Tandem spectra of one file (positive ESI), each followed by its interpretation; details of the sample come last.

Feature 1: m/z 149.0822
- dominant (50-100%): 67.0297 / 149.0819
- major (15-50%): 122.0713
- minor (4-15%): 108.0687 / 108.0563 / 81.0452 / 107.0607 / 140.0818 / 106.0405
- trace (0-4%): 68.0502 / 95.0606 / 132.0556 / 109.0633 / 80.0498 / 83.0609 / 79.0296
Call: The ion is C7H9N4+. (p = 1.00). It comes off at 11.2 min.
Peak formulas, by exact mass: 149.0819 = C7H9N4+ (precursor); 122.0713 = C6H8N3+; 108.0687 = C6H8N2+•; 108.0563 = C5H6N3+; 107.0607 = C6H7N2+; 106.0405 = C5H4N3+; 81.0452 = C4H5N2+; 67.0297 = C3H3N2+

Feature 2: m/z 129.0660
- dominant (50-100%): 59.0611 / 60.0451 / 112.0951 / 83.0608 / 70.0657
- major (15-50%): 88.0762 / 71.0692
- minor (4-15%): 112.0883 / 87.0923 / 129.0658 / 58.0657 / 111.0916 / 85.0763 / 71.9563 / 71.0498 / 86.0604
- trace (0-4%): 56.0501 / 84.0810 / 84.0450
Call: The ion is C5H9N2O2+. (p = 0.99). It comes off at 11.2 min.
Peak formulas, by exact mass: 129.0658 = C5H9N2O2+ (precursor); 86.0604 = C4H8NO+; 85.0763 = C4H9N2+; 83.0608 = C4H7N2+; 71.0498 = C4H7O+; 70.0657 = C4H8N+; 60.0451 = C2H6NO+; 59.0611 = C2H7N2+; 58.0657 = C3H8N+

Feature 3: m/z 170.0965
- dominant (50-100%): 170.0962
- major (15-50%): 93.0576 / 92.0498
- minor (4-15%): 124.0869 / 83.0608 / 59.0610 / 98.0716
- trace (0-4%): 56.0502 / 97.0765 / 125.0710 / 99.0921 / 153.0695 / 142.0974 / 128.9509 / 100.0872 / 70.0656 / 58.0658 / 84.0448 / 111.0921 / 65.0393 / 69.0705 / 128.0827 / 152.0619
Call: The ion is C12H12N+. Likely class: Benzene and substituted derivatives. (p = 1.00). It comes off at 11.2 min.
Peak formulas, by exact mass: 170.0962 = C12H12N+ (precursor); 153.0695 = C12H9+; 93.0576 = C6H7N+•; 92.0498 = C6H6N+; 56.0502 = C3H6N+

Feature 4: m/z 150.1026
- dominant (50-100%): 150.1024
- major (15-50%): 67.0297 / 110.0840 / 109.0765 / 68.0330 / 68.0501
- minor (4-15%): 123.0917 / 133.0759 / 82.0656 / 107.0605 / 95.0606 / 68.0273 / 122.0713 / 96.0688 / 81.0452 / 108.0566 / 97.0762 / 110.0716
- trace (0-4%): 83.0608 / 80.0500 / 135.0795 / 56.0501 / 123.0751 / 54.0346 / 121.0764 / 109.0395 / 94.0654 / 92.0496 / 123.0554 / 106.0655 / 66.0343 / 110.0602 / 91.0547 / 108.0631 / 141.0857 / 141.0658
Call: The ion is C8H12N3+. (p = 0.97). It comes off at 11.2 min.
Peak formulas, by exact mass: 150.1024 = C8H12N3+ (precursor); 133.0759 = C8H9N2+; 123.0917 = C7H11N2+; 122.0713 = C6H8N3+; 121.0764 = C7H9N2+; 110.0716 = C5H8N3+; 109.0765 = C6H9N2+; 108.0566 = C5H6N3+; 107.0605 = C6H7N2+; 97.0762 = C5H9N2+; 95.0606 = C5H7N2+; 94.0654 = C6H8N+; 92.0496 = C6H6N+; 83.0608 = C4H7N2+; 82.0656 = C5H8N+; 81.0452 = C4H5N2+; 80.0500 = C5H6N+; 68.0501 = C4H6N+; 67.0297 = C3H3N2+; 56.0501 = C3H6N+; 54.0346 = C3H4N+

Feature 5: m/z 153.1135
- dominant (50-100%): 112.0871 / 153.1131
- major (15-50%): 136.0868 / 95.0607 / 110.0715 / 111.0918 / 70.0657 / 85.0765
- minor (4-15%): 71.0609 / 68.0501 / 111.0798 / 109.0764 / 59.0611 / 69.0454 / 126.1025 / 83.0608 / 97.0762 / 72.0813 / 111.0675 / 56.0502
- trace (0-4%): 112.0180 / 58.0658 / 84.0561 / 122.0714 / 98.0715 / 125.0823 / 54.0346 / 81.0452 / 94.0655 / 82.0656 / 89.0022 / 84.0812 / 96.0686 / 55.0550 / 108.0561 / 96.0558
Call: The ion is C7H13N4+. (p = 1.00). It comes off at 11.2 min.
Peak formulas, by exact mass: 153.1131 = C7H13N4+ (precursor); 136.0868 = C7H10N3+; 126.1025 = C6H12N3+; 112.0871 = C5H10N3+; 111.0918 = C6H11N2+; 111.0675 = C4H7N4+; 110.0715 = C5H8N3+; 109.0764 = C6H9N2+; 97.0762 = C5H9N2+; 95.0607 = C5H7N2+; 85.0765 = C4H9N2+; 83.0608 = C4H7N2+; 72.0813 = C4H10N+; 71.0609 = C3H7N2+; 70.0657 = C4H8N+; 69.0454 = C3H5N2+; 68.0501 = C4H6N+; 59.0611 = C2H7N2+; 56.0502 = C3H6N+

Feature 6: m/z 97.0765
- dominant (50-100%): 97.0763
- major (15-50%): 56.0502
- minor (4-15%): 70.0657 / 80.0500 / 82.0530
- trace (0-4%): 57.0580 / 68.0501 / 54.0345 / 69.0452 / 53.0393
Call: The ion is C5H9N2+. (p = 1.00). It comes off at 11.2 min.
Peak formulas, by exact mass: 97.0763 = C5H9N2+ (precursor); 80.0500 = C5H6N+; 70.0657 = C4H8N+; 68.0501 = C4H6N+; 56.0502 = C3H6N+; 54.0345 = C3H4N+

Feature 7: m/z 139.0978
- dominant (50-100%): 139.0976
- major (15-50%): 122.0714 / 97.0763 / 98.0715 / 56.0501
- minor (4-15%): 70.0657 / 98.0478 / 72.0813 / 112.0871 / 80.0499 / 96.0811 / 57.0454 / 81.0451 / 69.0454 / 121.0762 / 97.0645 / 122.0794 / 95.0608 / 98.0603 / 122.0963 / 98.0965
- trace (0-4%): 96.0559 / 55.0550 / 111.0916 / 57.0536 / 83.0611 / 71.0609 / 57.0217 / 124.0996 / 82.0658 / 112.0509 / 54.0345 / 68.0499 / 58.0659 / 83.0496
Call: The ion is C6H11N4+. (p = 1.00). It comes off at 11.2 min.
Peak formulas, by exact mass: 139.0976 = C6H11N4+ (precursor); 122.0714 = C6H8N3+; 112.0871 = C5H10N3+; 98.0715 = C4H8N3+; 97.0763 = C5H9N2+; 96.0559 = C4H6N3+; 95.0608 = C5H7N2+; 83.0611 = C4H7N2+; 82.0658 = C5H8N+; 81.0451 = C4H5N2+; 80.0499 = C5H6N+; 72.0813 = C4H10N+; 71.0609 = C3H7N2+; 70.0657 = C4H8N+; 69.0454 = C3H5N2+; 68.0499 = C4H6N+; 58.0659 = C3H8N+; 57.0454 = C2H5N2+; 56.0501 = C3H6N+; 55.0550 = C4H7+; 54.0345 = C3H4N+

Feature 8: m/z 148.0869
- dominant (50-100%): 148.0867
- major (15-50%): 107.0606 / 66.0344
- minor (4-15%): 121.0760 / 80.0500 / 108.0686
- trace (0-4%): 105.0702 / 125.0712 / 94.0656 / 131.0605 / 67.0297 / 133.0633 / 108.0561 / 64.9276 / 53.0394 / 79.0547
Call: The ion is C8H10N3+. (p = 1.00). It comes off at 11.2 min.
Peak formulas, by exact mass: 148.0867 = C8H10N3+ (precursor); 121.0760 = C7H9N2+; 107.0606 = C6H7N2+; 80.0500 = C5H6N+; 66.0344 = C4H4N+

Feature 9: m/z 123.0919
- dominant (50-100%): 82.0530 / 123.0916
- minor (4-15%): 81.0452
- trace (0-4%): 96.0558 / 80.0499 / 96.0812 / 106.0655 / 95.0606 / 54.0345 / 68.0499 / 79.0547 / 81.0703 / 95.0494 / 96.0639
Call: The ion is C7H11N2+. (p = 1.00). It comes off at 11.2 min.
Peak formulas, by exact mass: 123.0916 = C7H11N2+ (precursor); 81.0452 = C4H5N2+

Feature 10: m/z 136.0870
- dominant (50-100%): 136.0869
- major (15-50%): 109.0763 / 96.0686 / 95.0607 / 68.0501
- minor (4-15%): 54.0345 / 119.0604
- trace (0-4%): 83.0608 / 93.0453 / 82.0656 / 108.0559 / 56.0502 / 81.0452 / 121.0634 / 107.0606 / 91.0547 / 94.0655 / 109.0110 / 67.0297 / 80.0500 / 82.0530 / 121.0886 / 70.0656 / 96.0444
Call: The ion is C7H10N3+. (p = 1.00). It comes off at 11.2 min.
Peak formulas, by exact mass: 136.0869 = C7H10N3+ (precursor); 119.0604 = C7H7N2+; 109.0763 = C6H9N2+; 108.0559 = C5H6N3+; 107.0606 = C6H7N2+; 95.0607 = C5H7N2+; 93.0453 = C5H5N2+; 83.0608 = C4H7N2+; 82.0656 = C5H8N+; 81.0452 = C4H5N2+; 68.0501 = C4H6N+; 56.0502 = C3H6N+; 54.0345 = C3H4N+

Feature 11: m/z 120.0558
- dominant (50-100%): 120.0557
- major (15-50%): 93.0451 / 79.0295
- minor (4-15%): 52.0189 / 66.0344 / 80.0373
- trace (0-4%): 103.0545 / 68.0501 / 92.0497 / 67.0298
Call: The ion is C6H6N3+. (p = 1.00). It comes off at 11.2 min.
Peak formulas, by exact mass: 120.0557 = C6H6N3+ (precursor); 93.0451 = C5H5N2+; 80.0373 = C4H4N2+•; 79.0295 = C4H3N2+; 66.0344 = C4H4N+; 52.0189 = C3H2N+

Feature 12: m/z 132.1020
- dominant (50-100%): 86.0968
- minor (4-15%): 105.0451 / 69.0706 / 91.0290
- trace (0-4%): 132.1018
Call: Ion C6H14NO2+, likely [M+H]+ of C6H13NO2; structure open. Likely class: Carboxylic acids and derivatives. (p = 0.98). It comes off at 11.2 min.
Chance of each structure for C6H13NO2 [M+H]+: Leucine, CC(C)CC(N)C(=O)O (0.34); Norleucine, CCCCC(N)C(=O)O (0.13); Isoleucine, CCC(C)C(N)C(=O)O (0.03); other (0.50)
Peak formulas, by exact mass: 132.1018 = C6H14NO2+ (precursor); 86.0968 = C5H12N+; 69.0706 = C5H9+

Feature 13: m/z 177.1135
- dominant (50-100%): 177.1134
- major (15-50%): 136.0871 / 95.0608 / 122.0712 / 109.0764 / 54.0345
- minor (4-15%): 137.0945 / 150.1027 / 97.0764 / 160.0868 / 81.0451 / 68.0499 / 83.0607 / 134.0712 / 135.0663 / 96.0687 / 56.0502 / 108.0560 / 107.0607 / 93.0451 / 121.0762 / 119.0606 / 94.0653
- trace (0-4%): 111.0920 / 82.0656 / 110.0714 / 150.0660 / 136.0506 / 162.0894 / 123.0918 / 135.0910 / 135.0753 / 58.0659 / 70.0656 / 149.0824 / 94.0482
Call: The ion is C9H13N4+. (p = 1.00). It comes off at 11.2 min.
Peak formulas, by exact mass: 177.1134 = C9H13N4+ (precursor); 160.0868 = C9H10N3+; 150.1027 = C8H12N3+; 137.0945 = C7H11N3+•; 136.0871 = C7H10N3+; 135.0910 = C8H11N2+; 135.0663 = C6H7N4+; 134.0712 = C7H8N3+; 123.0918 = C7H11N2+; 122.0712 = C6H8N3+; 121.0762 = C7H9N2+; 119.0606 = C7H7N2+; 111.0920 = C6H11N2+; 110.0714 = C5H8N3+; 109.0764 = C6H9N2+; 108.0560 = C5H6N3+; 107.0607 = C6H7N2+; 97.0764 = C5H9N2+; 95.0608 = C5H7N2+; 94.0653 = C6H8N+; 93.0451 = C5H5N2+; 83.0607 = C4H7N2+; 82.0656 = C5H8N+; 81.0451 = C4H5N2+; 70.0656 = C4H8N+; 68.0499 = C4H6N+; 58.0659 = C3H8N+; 56.0502 = C3H6N+; 54.0345 = C3H4N+

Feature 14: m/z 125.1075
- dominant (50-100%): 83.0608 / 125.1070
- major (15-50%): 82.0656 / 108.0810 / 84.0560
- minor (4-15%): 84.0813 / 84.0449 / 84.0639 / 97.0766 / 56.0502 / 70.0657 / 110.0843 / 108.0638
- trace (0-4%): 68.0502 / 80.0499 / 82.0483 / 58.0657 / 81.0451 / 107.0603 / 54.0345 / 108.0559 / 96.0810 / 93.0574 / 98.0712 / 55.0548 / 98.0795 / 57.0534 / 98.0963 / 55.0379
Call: The ion is C7H13N2+. (p = 0.98). It comes off at 11.2 min.
Peak formulas, by exact mass: 125.1070 = C7H13N2+ (precursor); 108.0810 = C7H10N+; 97.0766 = C5H9N2+; 84.0813 = C5H10N+; 83.0608 = C4H7N2+; 82.0656 = C5H8N+; 70.0657 = C4H8N+; 56.0502 = C3H6N+

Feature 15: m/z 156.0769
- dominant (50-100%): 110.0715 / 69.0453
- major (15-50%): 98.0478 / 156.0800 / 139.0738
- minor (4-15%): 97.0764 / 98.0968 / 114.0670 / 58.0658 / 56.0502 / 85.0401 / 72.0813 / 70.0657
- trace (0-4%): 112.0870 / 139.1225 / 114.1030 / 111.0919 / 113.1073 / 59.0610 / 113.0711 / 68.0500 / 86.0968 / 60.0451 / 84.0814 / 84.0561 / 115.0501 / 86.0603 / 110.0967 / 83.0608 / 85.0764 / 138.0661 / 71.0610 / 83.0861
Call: Ion C6H10N3O2+, likely [M+H]+ of C6H9N3O2; structure open. (p = 0.86). It comes off at 11.2 min.
Chance of each structure for C6H9N3O2 [M+H]+: histidine, NC(Cc1c[nH]cn1)C(=O)O (0.13); 3-(1-Pyrazolyl)-alanine, NC(Cn1cccn1)C(=O)O (0.07); 2-(pyrazol-1-ylamino)propanoic acid, CC(Nn1cccn1)C(=O)O (0.07); other (0.73)
Peak formulas, by exact mass: 139.0738 = C6H9N3O+•; 114.0670 = C4H8N3O+; 110.0715 = C5H8N3+; 97.0764 = C5H9N2+; 85.0401 = C3H5N2O+; 72.0813 = C4H10N+; 70.0657 = C4H8N+; 69.0453 = C3H5N2+; 58.0658 = C3H8N+; 56.0502 = C3H6N+

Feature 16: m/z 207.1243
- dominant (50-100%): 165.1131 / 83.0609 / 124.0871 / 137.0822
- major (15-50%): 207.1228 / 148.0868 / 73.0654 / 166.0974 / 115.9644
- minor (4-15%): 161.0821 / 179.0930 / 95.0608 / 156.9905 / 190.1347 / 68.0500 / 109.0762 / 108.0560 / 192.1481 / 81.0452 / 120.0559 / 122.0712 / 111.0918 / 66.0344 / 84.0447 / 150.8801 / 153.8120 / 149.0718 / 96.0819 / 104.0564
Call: The ion is C10H15N4O+. (p = 0.93). It comes off at 11.3 min.
Peak formulas, by exact mass: 207.1228 = C10H15N4O+ (precursor); 179.0930 = C8H11N4O+; 166.0974 = C8H12N3O+; 165.1131 = C8H13N4+; 161.0821 = C8H9N4+; 149.0718 = C8H9N2O+; 148.0868 = C8H10N3+; 137.0822 = C6H9N4+; 124.0871 = C6H10N3+; 122.0712 = C6H8N3+; 120.0559 = C6H6N3+; 111.0918 = C6H11N2+; 109.0762 = C6H9N2+; 108.0560 = C5H6N3+; 95.0608 = C5H7N2+; 84.0447 = C4H6NO+; 83.0609 = C4H7N2+; 81.0452 = C4H5N2+; 73.0654 = C4H9O+; 68.0500 = C4H6N+; 66.0344 = C4H4N+

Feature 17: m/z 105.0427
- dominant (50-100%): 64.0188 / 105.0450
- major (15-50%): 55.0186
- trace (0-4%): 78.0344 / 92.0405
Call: The ion is C6H5N2+. (p = 0.91). It comes off at 11.3 min.
Peak formulas, by exact mass: 105.0450 = C6H5N2+ (precursor); 64.0188 = C4H2N+

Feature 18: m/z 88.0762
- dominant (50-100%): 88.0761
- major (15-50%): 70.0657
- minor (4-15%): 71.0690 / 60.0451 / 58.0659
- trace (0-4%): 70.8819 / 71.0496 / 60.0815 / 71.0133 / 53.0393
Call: Ion C4H10NO+, likely [M+H]+ of C4H9NO; structure open. (p = 0.97). It comes off at 11.3 min.
Chance of each structure for C4H9NO [M+H]+: 2-(1-Aziridinyl)ethanol, OCCN1CC1 (0.09); pyrrolidin-3-ol, OC1CCNC1 (0.04); other (0.87)
Peak formulas, by exact mass: 88.0761 = C4H10NO+ (precursor); 71.0496 = C4H7O+; 70.0657 = C4H8N+; 60.0451 = C2H6NO+; 58.0659 = C3H8N+

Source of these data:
MS platform: Q Exactive Plus
Preparation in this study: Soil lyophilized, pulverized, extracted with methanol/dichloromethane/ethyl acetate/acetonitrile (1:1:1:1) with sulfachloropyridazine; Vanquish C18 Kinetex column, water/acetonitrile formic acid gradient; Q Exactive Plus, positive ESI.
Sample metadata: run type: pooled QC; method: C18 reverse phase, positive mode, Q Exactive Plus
Study: Universtiy of Oklahoma USA soils 2019
Accession: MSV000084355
